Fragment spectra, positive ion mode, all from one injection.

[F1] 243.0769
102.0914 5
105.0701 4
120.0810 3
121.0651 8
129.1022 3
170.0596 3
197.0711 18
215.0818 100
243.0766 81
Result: Peaks explained: 215.0818 C12H11N2O2+, 197.0711 C12H9N2O+. Likely formula C13H10N2O3 ([M+H]+, ion C13H11N2O3+). Confidence 0.95. Retention 51 s.

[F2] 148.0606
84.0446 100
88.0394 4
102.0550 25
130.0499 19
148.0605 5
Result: Peaks explained: 102.0550 C4H8NO2+, 84.0446 C4H6NO+. glutamic acid, NC(CCC(=O)O)C(=O)O; C5H9NO4, [M+H]+. No standard was run. Confidence 0.93. Retention 34 s.
Structure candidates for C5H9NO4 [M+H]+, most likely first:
93% glutamic acid, NC(CCC(=O)O)C(=O)O
7% something else

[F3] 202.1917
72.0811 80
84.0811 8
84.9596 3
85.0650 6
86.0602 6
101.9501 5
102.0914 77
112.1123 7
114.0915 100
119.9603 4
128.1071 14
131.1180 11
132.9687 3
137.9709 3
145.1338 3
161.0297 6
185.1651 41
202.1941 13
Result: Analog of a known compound (CCCC(=O)NCCCCNCCCN); mass difference -14.0157, -CH2. Likely C10H23N3O, observed as [M+H]+. The formula is firmer than the structure. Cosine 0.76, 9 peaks. Retention 35 s.

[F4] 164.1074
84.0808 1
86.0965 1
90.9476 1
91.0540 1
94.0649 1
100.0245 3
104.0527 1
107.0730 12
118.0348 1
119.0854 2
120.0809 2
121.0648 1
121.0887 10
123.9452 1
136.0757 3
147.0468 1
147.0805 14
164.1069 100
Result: Assigned ions: 147.0805 C10H11O+, 136.0757 C8H10NO+. Likely formula C10H13NO ([M+H]+, ion C10H14NO+). Confidence 0.77. Retention 43 s.

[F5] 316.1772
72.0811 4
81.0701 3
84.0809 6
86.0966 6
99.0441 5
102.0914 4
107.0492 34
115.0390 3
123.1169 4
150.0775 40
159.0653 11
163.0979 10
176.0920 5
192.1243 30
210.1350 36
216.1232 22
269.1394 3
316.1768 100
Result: Assigned ions: 210.1350 C9H16N5O+, 192.1243 C9H14N5+, 150.0775 C6H8N5+, 107.0492 C7H7O+. Best formula C16H21N5O2 as [M+H]+; not identified further. Retention 46 s.

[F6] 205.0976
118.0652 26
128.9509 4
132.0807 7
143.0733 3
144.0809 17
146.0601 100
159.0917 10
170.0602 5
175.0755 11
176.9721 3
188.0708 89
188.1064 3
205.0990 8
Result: Losses: H3N (ammonia) to 188.0708, CH2O2 (formic acid (or H2O + CO)) to 159.0917. Characteristic ions: 159.0917 tryptophan immonium. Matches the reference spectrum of Tryptophan. Formula C11H12N2O2, ion [M+H]+, structure NC(Cc1c[nH]c2ccccc12)C(=O)O. Ambiguous: O=C(O)CNCc1c[nH]c2ccccc12 fits too. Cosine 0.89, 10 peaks. Retention 48 s.

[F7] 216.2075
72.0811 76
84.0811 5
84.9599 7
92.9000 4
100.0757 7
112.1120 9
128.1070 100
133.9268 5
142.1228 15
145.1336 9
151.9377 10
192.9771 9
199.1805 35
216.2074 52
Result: Fragment formulas: 199.1805 C11H23N2O+, 145.1336 C7H17N2O+, 142.1228 C8H16NO+, 128.1070 C7H14NO+, 112.1120 C7H14N+, 72.0811 C4H10N+. Likely formula C11H25N3O ([M+H]+, ion C11H26N3O+). Confidence 0.98. Retention 34 s.
Structure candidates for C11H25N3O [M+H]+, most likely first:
11% CCCC(=O)NCCCNCCCCN (in silico)
4% N-[3-(4-aminobutylamino)propyl]-2-methylpropanamide, CC(C)C(=O)NCCCNCCCCN (in silico)
85% something else

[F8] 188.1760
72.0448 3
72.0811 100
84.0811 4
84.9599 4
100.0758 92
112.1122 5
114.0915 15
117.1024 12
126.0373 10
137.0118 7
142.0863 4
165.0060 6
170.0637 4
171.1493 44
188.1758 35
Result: Main product ions: 100.0758 C5H10NO+, 72.0811 C4H10N+. C9H21N3O, seen as [M+H]+. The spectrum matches N1-Acetylspermidine, CC(=O)NCCCNCCCCN (MSI level 2). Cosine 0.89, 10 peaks. Retention 34 s.

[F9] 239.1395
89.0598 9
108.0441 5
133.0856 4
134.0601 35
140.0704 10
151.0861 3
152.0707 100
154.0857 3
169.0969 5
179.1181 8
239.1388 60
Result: Peaks explained: 152.0707 C8H10NO2+, 140.0704 C7H10NO2+, 134.0601 C8H8NO+. Likely formula C12H18N2O3 ([M+H]+, ion C12H19N2O3+). Confidence 0.96. Retention 48 s.
Structure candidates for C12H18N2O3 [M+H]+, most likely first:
7% CCCC(=O)NCc1c(CO)cnc(C)c1O (in silico)
5% Cc1ncc(CO)c(CNC(=O)C(C)C)c1O
88% something else

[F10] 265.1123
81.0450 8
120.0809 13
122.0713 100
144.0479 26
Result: Peaks explained: 144.0479 C6H10NOS+, 122.0713 C6H8N3+, 120.0809 C8H10N+, 81.0450 C4H5N2+. Composition C12H17N4OS+; not identified further. Confidence 1.00. Retention 47 s.

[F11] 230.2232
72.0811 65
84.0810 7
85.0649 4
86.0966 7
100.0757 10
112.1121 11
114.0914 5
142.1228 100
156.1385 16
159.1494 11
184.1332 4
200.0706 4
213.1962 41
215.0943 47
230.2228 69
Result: Peaks explained: 213.1962 C12H25N2O+, 156.1385 C9H18NO+, 142.1228 C8H16NO+, 72.0811 C4H10N+. Likely formula C12H27N3O ([M+H]+, ion C12H28N3O+). Confidence 0.98. Retention 43 s.
Structure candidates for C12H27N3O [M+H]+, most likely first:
8% CCCCC(=O)NCCCNCCCCN (in silico)
3% CC(C)CC(=O)NCCCNCCCCN (in silico)
3% CC(C)CC(=O)NCCCCNCCCN (in silico)
86% something else

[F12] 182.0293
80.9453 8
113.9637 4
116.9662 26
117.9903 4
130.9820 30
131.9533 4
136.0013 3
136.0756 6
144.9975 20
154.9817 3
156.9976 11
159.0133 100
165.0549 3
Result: Unknown. Retention 38 s.

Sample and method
The study covers: Homo sapiens, Solanum lycopersicum
Acquired on: Q Exactive
Sample: method: C18-polar chromatography, positive mode, Q Exactive; extract: 70/30 methanol/water, SPE; group: mixture percent fecal 1_fecal 2_tomato_serum: 50_50_0_0; material: mixture of extracts
Data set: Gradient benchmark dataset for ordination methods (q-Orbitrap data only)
